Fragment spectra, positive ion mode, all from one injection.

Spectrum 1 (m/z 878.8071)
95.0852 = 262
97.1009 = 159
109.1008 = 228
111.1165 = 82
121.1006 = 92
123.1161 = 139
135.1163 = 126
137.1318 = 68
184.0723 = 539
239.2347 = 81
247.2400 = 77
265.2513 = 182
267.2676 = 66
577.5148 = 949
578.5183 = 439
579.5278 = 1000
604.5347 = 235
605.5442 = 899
Lipid: TG 52:1 (C55H104O6, [M+NH4]+). Observed at 4484 s.
Fragment ions: 577.5148 = C37H69O4+ | 267.2676 = C18H35O+ | 265.2513 = C18H33O+ | 247.2400 = C18H31+ | 239.2347 = C16H31O+ | 137.1318 = C10H17+ | 135.1163 = C10H15+ | 123.1161 = C9H15+ | 121.1006 = C9H13+ | 111.1165 = C8H15+ | 109.1008 = C8H13+ | 97.1009 = C7H13+ | 95.0852 = C7H11+

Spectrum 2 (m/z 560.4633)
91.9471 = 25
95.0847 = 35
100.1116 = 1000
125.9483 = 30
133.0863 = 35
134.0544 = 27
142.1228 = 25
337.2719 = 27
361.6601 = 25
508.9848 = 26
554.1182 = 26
Ion formula C35H62NO4+; adduct and structure open. Confidence 0.92. Observed at 4502 s.
Fragment ions: 100.1116 = C6H14N+

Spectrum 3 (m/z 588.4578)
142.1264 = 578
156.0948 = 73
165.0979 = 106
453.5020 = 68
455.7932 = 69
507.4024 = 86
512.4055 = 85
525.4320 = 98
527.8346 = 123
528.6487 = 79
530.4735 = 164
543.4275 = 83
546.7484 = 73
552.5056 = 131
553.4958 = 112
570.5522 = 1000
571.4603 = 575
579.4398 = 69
No confident match or formula. Observed at 4508 s.

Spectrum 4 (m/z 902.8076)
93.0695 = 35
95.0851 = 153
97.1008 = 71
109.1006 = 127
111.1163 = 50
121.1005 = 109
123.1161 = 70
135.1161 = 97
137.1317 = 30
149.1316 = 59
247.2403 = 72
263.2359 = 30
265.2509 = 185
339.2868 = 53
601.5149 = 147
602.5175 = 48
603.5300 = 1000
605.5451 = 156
Lipid: TG 54:3 (C57H104O6, [M+NH4]+). Only the total of carbons and double bonds is known. Observed at 4511 s.
Fragment ions: 605.5451 = C39H73O4+ | 603.5300 = C39H71O4+ | 601.5149 = C39H69O4+ | 339.2868 = C21H39O3+ | 265.2509 = C18H33O+ | 247.2403 = C18H31+ | 149.1316 = C11H17+ | 135.1161 = C10H15+ | 123.1161 = C9H15+ | 121.1005 = C9H13+ | 111.1163 = C8H15+ | 109.1006 = C8H13+ | 97.1008 = C7H13+ | 95.0851 = C7H11+

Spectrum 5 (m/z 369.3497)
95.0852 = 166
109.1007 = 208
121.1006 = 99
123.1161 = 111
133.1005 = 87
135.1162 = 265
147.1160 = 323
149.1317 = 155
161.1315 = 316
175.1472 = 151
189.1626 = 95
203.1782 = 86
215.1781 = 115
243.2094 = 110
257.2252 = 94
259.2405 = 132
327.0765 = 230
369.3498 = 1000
Ion formula C27H45+; adduct and structure open. Class: Steroids and steroid derivatives. Confidence 1.00. Observed at 4527 s.
Fragment ions: 369.3498 = C27H45+ (precursor) | 259.2405 = C19H31+ | 257.2252 = C19H29+ | 243.2094 = C18H27+ | 215.1781 = C16H23+ | 203.1782 = C15H23+ | 189.1626 = C14H21+ | 175.1472 = C13H19+ | 161.1315 = C12H17+ | 149.1317 = C11H17+ | 147.1160 = C11H15+ | 135.1162 = C10H15+ | 133.1005 = C10H13+ | 123.1161 = C9H15+ | 121.1006 = C9H13+ | 109.1007 = C8H13+ | 95.0852 = C7H11+

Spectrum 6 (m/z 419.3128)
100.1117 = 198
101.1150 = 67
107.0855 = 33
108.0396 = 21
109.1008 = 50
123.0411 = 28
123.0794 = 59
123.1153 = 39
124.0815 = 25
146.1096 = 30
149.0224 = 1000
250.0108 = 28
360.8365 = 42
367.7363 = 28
Likely formula C26H42O4 ([M+H]+, ion C26H43O4+). Confidence 0.96. Observed at 4530 s.
Ranked candidates for C26H42O4 [M+H]+: Diisononyl phthalate, CC(C)CCCCCCOC(=O)c1ccccc1C(=O)OCCCCCCC(C)C (0.30) | Octyl decyl phthalate, CCCCCCCCCCOC(=O)c1ccccc1C(=O)OCCCCCCCC (0.04) | Dinonyl phthalate, CCCCCCCCCOC(=O)c1ccccc1C(=O)OCCCCCCCCC (0.03) | something else (0.63)
Fragment ions: 149.0224 = C8H5O3+ | 123.0794 = C8H11O+ | 109.1008 = C8H13+

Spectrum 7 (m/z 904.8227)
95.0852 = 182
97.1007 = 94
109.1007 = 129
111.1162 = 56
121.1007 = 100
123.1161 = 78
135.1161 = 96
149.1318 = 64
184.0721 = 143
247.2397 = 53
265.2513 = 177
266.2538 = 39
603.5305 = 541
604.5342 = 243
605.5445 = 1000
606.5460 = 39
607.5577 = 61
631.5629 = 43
Lipid: TG 54:2 (C57H106O6, [M+NH4]+). Observed at 4541 s.
Fragment ions: 631.5629 = C41H75O4+ | 603.5305 = C39H71O4+ | 265.2513 = C18H33O+ | 247.2397 = C18H31+ | 149.1318 = C11H17+ | 135.1161 = C10H15+ | 123.1161 = C9H15+ | 121.1007 = C9H13+ | 111.1162 = C8H15+ | 109.1007 = C8H13+ | 97.1007 = C7H13+ | 95.0852 = C7H11+

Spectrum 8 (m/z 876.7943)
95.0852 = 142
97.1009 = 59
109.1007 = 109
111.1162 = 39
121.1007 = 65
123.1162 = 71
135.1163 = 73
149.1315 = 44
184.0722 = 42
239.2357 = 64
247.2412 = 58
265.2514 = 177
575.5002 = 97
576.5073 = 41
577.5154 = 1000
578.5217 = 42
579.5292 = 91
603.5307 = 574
triacylglycerol; TG 52:2; C55H102O6; [M+NH4]+. Observed at 4552 s.
Fragment ions: 603.5307 = C39H71O4+ | 577.5154 = C37H69O4+ | 575.5002 = C37H67O4+ | 265.2514 = C18H33O+ | 247.2412 = C18H31+ | 239.2357 = C16H31O+ | 149.1315 = C11H17+ | 135.1163 = C10H15+ | 123.1162 = C9H15+ | 121.1007 = C9H13+ | 109.1007 = C8H13+ | 97.1009 = C7H13+ | 95.0852 = C7H11+

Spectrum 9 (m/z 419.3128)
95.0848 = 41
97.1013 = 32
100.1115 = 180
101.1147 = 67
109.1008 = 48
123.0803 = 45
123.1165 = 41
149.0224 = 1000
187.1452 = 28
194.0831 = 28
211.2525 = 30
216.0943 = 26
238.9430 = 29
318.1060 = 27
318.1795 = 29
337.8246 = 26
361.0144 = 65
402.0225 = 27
Likely formula C26H42O4 ([M+H]+, ion C26H43O4+). Confidence 0.96. Observed at 4594 s.
Ranked candidates for C26H42O4 [M+H]+: Diisononyl phthalate, CC(C)CCCCCCOC(=O)c1ccccc1C(=O)OCCCCCCC(C)C (0.30) | Octyl decyl phthalate, CCCCCCCCCCOC(=O)c1ccccc1C(=O)OCCCCCCCC (0.04) | Dinonyl phthalate, CCCCCCCCCOC(=O)c1ccccc1C(=O)OCCCCCCCCC (0.03) | something else (0.63)
Fragment ions: 149.0224 = C8H5O3+ | 123.1165 = C9H15+ | 123.0803 = C8H11O+ | 109.1008 = C8H13+ | 95.0848 = C7H11+

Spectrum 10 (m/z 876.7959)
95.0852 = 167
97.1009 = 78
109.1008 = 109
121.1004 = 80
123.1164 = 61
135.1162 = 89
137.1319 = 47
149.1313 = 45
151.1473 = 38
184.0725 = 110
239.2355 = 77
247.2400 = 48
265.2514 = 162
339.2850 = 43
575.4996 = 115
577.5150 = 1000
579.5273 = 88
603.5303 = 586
[M+NH4]+ of TG 52:2, C55H102O6 (rule-based lipid annotation). Observed at 4632 s.
Fragment ions: 603.5303 = C39H71O4+ | 577.5150 = C37H69O4+ | 575.4996 = C37H67O4+ | 265.2514 = C18H33O+ | 247.2400 = C18H31+ | 239.2355 = C16H31O+ | 149.1313 = C11H17+ | 137.1319 = C10H17+ | 135.1162 = C10H15+ | 123.1164 = C9H15+ | 121.1004 = C9H13+ | 109.1008 = C8H13+ | 97.1009 = C7H13+ | 95.0852 = C7H11+

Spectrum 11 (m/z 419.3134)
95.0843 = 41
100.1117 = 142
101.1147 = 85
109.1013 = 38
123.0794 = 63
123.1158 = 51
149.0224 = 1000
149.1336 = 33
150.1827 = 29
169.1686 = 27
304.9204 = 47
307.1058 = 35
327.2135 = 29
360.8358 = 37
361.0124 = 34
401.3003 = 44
Likely formula C26H42O4 ([M+H]+, ion C26H43O4+). Confidence 0.97. Observed at 4662 s.
Ranked candidates for C26H42O4 [M+H]+: Diisononyl phthalate, CC(C)CCCCCCOC(=O)c1ccccc1C(=O)OCCCCCCC(C)C (0.30) | Octyl decyl phthalate, CCCCCCCCCCOC(=O)c1ccccc1C(=O)OCCCCCCCC (0.04) | Dinonyl phthalate, CCCCCCCCCOC(=O)c1ccccc1C(=O)OCCCCCCCCC (0.03) | something else (0.63)
Fragment ions: 149.0224 = C8H5O3+ | 123.1158 = C9H15+ | 123.0794 = C8H11O+ | 95.0843 = C7H11+

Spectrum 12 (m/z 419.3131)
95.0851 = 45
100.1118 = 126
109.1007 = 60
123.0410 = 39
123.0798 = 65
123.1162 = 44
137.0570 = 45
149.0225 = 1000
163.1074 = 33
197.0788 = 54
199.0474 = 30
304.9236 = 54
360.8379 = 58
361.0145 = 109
Likely formula C26H42O4 ([M+H]+, ion C26H43O4+). Confidence 0.96. Observed at 4723 s.
Ranked candidates for C26H42O4 [M+H]+: Diisononyl phthalate, CC(C)CCCCCCOC(=O)c1ccccc1C(=O)OCCCCCCC(C)C (0.30) | Octyl decyl phthalate, CCCCCCCCCCOC(=O)c1ccccc1C(=O)OCCCCCCCC (0.04) | Dinonyl phthalate, CCCCCCCCCOC(=O)c1ccccc1C(=O)OCCCCCCCCC (0.03) | something else (0.63)
Fragment ions: 149.0225 = C8H5O3+ | 123.1162 = C9H15+ | 123.0798 = C8H11O+ | 109.1007 = C8H13+ | 95.0851 = C7H11+

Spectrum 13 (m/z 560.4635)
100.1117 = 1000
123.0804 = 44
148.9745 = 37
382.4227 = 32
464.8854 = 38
Ion formula C35H62NO4+; adduct and structure open. Confidence 0.92. Observed at 4763 s.
Fragment ions: 123.0804 = C8H11O+ | 100.1117 = C6H14N+

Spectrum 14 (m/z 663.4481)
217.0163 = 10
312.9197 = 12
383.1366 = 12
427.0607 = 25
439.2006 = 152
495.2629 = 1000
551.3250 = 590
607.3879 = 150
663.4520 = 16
C42H63O4P, seen as [M+H]+. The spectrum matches Tris(2,4-di-tert-butylphenyl)phosphate, CC(C)(C)c1ccc(OP(=O)(Oc2ccc(C(C)(C)C)cc2C(C)(C)C)Oc2ccc(C(C)(C)C)cc2C(C)(C)C)c(C(C)(C)C)c1 (MSI level 2). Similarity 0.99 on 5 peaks. Observed at 4850 s.
Fragment ions: 663.4520 = C42H64O4P+ (precursor) | 607.3879 = C38H56O4P+ loss of C4H8 | 551.3250 = C34H48O4P+ | 495.2629 = C30H40O4P+ | 439.2006 = C26H32O4P+

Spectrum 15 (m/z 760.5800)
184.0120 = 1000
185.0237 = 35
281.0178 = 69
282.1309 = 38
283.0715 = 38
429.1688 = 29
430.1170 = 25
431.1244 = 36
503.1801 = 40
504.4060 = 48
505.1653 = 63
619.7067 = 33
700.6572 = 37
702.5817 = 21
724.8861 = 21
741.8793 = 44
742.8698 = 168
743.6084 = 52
Ion formula C42H83NO8P+; adduct and structure open. Class: Glycerophospholipids. Confidence 0.94. Observed at 4876 s.

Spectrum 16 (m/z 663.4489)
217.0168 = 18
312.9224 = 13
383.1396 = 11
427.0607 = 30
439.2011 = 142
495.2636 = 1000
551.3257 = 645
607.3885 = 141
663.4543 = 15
Putatively Tris(2,4-di-tert-butylphenyl)phosphate (C42H63O4P, [M+H]+): CC(C)(C)c1ccc(OP(=O)(Oc2ccc(C(C)(C)C)cc2C(C)(C)C)Oc2ccc(C(C)(C)C)cc2C(C)(C)C)c(C(C)(C)C)c1. Compound class: Organic phosphoric acids and derivatives. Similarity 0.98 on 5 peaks. Observed at 4911 s.
Fragment ions: 663.4543 = C42H64O4P+ (precursor) | 607.3885 = C38H56O4P+ loss of C4H8 | 551.3257 = C34H48O4P+ | 495.2636 = C30H40O4P+ | 439.2011 = C26H32O4P+ | 383.1396 = C22H24O4P+

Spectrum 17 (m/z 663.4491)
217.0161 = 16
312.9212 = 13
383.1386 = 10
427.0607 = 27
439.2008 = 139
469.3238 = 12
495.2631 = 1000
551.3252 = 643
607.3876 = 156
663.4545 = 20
Tris(2,4-di-tert-butylphenyl)phosphate, C42H63O4P, [M+H]+, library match (level 2). SMILES C(C)(C)(C)c1ccc(OP(=O)(Oc2ccc(C(C)(C)C)cc2C(C)(C)C)Oc2ccc(C(C)(C)C)cc2C(C)(C)C)c(C(C)(C)C)c1. Compound class: Organic acids and derivatives > Organic phosphoric acids and derivatives. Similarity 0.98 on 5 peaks. Observed at 4972 s.
Fragment ions: 663.4545 = C42H64O4P+ (precursor) | 607.3876 = C38H56O4P+ loss of C4H8 | 551.3252 = C34H48O4P+ | 495.2631 = C30H40O4P+ | 439.2008 = C26H32O4P+ | 383.1386 = C22H24O4P+

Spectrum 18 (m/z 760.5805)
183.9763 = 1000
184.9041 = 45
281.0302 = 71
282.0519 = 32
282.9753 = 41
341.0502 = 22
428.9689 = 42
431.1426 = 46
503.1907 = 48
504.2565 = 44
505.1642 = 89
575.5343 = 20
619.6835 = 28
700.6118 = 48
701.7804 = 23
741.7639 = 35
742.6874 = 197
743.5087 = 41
Ion formula C42H83NO8P+; adduct and structure open. Confidence 0.91. Observed at 5000 s.

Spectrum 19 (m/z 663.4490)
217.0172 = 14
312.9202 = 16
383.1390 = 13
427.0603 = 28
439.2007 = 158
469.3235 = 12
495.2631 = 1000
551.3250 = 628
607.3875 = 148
[M+H]+ of Tris(2,4-di-tert-butylphenyl)phosphate (C42H63O4P); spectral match. CC(C)(C)c1ccc(OP(=O)(Oc2ccc(C(C)(C)C)cc2C(C)(C)C)Oc2ccc(C(C)(C)C)cc2C(C)(C)C)c(C(C)(C)C)c1. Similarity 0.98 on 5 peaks. Observed at 5095 s.
Fragment ions: 607.3875 = C38H56O4P+ loss of C4H8 | 551.3250 = C34H48O4P+ | 495.2631 = C30H40O4P+ | 439.2007 = C26H32O4P+ | 383.1390 = C22H24O4P+

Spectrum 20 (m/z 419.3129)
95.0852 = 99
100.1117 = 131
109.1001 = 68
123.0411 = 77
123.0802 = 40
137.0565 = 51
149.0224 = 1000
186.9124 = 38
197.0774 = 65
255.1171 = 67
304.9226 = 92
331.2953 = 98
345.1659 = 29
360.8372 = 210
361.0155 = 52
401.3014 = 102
Ion formula C26H43O4+; adduct and structure open. Class: Benzene and substituted derivatives. Confidence 0.92. Observed at 5096 s.
Fragment ions: 401.3014 = C26H41O3+ loss of H2O | 149.0224 = C8H5O3+ | 109.1001 = C8H13+ | 95.0852 = C7H11+

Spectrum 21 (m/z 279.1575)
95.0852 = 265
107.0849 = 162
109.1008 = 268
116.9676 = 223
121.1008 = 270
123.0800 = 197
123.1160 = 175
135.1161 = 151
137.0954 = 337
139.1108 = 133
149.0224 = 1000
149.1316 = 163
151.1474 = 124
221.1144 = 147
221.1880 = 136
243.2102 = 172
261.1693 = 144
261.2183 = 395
Likely formula C16H22O4 ([M+H]+, ion C16H23O4+). Confidence 0.94. Observed at 5113 s.
Ranked candidates for C16H22O4 [M+H]+: Dibutyl phthalate, CCCCOC(=O)c1ccccc1C(=O)OCCCC (0.20) | something else (0.80)
Fragment ions: 151.1474 = C11H19+ | 149.1316 = C11H17+ | 149.0224 = C8H5O3+ | 139.1108 = C9H15O+ | 137.0954 = C9H13O+ | 135.1161 = C10H15+ | 123.1160 = C9H15+ | 123.0800 = C8H11O+ | 121.1008 = C9H13+ | 109.1008 = C8H13+ | 107.0849 = C8H11+ | 95.0852 = C7H11+

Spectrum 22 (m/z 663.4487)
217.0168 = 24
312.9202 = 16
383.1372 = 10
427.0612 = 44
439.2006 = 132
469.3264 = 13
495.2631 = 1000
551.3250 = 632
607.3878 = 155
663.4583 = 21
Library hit: Tris(2,4-di-tert-butylphenyl)phosphate; C42H63O4P; [M+H]+; CC(C)(C)c1ccc(OP(=O)(Oc2ccc(C(C)(C)C)cc2C(C)(C)C)Oc2ccc(C(C)(C)C)cc2C(C)(C)C)c(C(C)(C)C)c1. Belongs to Organic acids and derivatives > Organic phosphoric acids and derivatives. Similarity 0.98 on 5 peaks. Observed at 5156 s.
Fragment ions: 663.4583 = C42H64O4P+ (precursor) | 607.3878 = C38H56O4P+ loss of C4H8 | 551.3250 = C34H48O4P+ | 495.2631 = C30H40O4P+ | 439.2006 = C26H32O4P+ | 383.1372 = C22H24O4P+

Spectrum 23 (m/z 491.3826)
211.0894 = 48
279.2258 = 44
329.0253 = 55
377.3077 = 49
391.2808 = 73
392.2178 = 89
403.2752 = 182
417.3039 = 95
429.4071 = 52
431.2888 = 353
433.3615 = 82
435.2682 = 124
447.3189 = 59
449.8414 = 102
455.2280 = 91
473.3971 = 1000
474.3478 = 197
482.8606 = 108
No confident match or formula. Observed at 5237 s.

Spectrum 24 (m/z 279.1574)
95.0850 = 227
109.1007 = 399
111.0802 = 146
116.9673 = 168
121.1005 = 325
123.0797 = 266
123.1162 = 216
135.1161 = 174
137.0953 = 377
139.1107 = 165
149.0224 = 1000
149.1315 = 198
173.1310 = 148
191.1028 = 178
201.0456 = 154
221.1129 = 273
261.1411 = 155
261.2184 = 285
Ion formula C16H23O4+; adduct and structure open. Confidence 1.00. Observed at 5239 s.
Fragment ions: 173.1310 = C13H17+ | 149.1315 = C11H17+ | 149.0224 = C8H5O3+ | 139.1107 = C9H15O+ | 137.0953 = C9H13O+ | 135.1161 = C10H15+ | 123.1162 = C9H15+ | 123.0797 = C8H11O+ | 121.1005 = C9H13+ | 111.0802 = C7H11O+ | 109.1007 = C8H13+ | 95.0850 = C7H11+

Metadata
Organism or sample type: Mus musculus
Acquired on: LTQ Orbitrap Velos Pro
Sample: time: 7 days; material: lung; method: lipidomics LC-MS/MS positive mode, LTQ Orbitrap Velos Pro
Title: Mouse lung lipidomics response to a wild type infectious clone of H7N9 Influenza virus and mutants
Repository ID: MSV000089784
